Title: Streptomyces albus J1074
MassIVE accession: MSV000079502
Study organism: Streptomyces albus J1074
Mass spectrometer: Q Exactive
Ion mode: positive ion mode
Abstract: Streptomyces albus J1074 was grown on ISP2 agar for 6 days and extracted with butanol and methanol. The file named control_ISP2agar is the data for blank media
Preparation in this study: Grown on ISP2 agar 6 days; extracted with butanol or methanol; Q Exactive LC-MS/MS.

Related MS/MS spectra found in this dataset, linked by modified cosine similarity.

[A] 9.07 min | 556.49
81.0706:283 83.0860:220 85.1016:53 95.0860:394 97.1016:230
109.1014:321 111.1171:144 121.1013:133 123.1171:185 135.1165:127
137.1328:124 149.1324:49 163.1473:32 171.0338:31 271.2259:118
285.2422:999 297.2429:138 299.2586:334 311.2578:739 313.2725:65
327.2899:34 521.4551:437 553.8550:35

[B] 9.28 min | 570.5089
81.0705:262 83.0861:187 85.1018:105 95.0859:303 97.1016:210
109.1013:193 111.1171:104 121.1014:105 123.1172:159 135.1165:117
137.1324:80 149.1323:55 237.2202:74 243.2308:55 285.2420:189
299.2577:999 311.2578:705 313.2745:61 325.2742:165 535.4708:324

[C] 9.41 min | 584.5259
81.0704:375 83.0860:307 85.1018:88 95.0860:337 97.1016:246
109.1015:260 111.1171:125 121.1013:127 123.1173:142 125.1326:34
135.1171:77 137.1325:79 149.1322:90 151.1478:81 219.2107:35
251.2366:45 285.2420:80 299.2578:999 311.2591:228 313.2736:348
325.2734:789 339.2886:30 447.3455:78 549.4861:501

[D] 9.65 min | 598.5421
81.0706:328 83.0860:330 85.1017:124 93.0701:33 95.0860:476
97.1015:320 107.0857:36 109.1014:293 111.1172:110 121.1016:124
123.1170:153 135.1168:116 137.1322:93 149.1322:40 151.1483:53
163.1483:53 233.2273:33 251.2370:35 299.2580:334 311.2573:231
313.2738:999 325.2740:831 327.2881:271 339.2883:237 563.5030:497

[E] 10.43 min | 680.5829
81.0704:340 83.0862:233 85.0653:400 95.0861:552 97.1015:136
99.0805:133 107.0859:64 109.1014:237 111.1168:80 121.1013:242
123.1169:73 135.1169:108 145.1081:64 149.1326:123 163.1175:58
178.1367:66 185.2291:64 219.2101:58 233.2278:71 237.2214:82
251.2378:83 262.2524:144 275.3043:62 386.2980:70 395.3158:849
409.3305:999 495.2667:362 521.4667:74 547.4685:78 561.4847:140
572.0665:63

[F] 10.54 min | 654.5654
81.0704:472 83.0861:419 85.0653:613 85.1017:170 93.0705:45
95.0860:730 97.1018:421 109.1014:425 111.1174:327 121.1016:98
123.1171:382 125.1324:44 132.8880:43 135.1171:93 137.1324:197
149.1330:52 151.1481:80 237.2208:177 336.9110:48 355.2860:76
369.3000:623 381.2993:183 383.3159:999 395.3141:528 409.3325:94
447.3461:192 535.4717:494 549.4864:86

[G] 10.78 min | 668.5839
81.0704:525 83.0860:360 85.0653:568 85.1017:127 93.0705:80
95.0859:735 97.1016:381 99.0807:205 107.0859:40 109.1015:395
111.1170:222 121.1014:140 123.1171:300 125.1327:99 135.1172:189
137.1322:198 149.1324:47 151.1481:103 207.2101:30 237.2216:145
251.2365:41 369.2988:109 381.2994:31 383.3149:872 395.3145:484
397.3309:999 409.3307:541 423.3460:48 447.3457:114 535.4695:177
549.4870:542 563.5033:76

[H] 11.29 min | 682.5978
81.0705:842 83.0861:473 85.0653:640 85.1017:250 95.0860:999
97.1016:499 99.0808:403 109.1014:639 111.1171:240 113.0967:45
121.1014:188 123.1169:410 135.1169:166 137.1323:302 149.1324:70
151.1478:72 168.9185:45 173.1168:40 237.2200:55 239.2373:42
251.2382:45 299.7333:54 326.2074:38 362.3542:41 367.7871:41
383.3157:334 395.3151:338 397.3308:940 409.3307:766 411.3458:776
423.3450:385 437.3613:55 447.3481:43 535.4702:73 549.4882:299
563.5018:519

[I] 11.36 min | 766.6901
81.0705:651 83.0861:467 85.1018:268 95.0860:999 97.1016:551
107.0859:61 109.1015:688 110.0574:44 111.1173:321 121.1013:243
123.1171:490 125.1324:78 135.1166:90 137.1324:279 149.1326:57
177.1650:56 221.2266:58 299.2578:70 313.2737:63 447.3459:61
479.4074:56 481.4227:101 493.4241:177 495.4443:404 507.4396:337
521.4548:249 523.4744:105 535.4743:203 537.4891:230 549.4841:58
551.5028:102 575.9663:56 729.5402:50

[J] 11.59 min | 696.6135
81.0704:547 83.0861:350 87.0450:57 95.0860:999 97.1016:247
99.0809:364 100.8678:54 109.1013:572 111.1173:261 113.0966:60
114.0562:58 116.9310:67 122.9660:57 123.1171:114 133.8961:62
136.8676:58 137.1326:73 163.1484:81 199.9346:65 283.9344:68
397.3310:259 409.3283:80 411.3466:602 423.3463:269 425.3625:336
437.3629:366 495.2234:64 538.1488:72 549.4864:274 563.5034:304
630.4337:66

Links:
G - C: 84.0580 (+C5H8O)
H - G: 14.0139 (+CH2)
E - G: 11.9991 (+C)
C - B: 14.0170 (+CH2)
D - C: 14.0162 (+CH2)
H - F: 28.0323 (+C2H4)
J - H: 14.0157 (+CH2)
B - A: 14.0189 (+CH2)
I - B: 196.1813 (+C13H24O)

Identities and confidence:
G: triacylglycerol; TG 37:1; C40H74O6; [M+NH4]+.
C: Lipid: DG 32:1 (C35H66O5, [M+NH4]+).
H: Lipid: TG 38:1 (C41H76O6, [M+NH4]+). Only the total of carbons and double bonds is known.
E: C41H78NO6+; most likely C41H74O6 as [M+NH4]+. No structure assigned. Likely class: Glycerolipids.
B: Level 3: DG 15:0_16:1 | C34H64O5 | [M+NH4]+.
D: Lipid: DG 33:1 (C36H68O5, [M+NH4]+).
F: Tentative composition C39H76NO6+.
J: Lipid: TG 39:1 (C42H78O6, [M+NH4]+).
A: Lipid: DG 30:1 (C33H62O5, [M+NH4]+).
I: Lipid: TG 44:1 (C47H88O6, [M+NH4]+).
